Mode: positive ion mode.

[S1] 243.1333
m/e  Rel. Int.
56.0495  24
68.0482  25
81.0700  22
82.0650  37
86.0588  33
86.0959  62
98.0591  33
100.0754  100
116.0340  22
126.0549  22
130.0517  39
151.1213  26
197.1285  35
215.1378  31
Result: Likely formula C11H18N2O4 ([M+H]+, ion C11H19N2O4+). Retention 1.4 min.

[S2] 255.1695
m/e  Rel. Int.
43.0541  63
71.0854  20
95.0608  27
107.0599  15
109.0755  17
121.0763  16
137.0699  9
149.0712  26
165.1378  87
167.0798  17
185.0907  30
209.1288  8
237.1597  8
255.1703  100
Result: Ion formula C13H23N2O3+; adduct and structure open. Retention 1.5 min.

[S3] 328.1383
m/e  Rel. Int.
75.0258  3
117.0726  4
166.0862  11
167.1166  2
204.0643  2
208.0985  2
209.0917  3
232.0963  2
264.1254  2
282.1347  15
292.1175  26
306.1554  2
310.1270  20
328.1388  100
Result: Likely formula C15H21NO7 ([M+H]+, ion C15H22NO7+). Retention 1.5 min.

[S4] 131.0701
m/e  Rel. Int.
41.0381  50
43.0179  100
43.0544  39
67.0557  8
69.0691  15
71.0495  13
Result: Putatively Mevalolactone (C6H10O3, [M+H]+): C1COC(=O)CC1(C)O. Compound class: Organoheterocyclic compounds / Lactones. Retention 1.5 min.

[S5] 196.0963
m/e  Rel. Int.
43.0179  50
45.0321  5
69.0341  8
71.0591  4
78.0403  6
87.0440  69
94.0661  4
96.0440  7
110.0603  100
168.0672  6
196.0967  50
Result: Ion formula C10H14NO3+; adduct and structure open. Retention 1.5 min.

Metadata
Organism: Penicillium atrosanguineum
MS platform: 6545 Q-TOF LC/MS
Preparation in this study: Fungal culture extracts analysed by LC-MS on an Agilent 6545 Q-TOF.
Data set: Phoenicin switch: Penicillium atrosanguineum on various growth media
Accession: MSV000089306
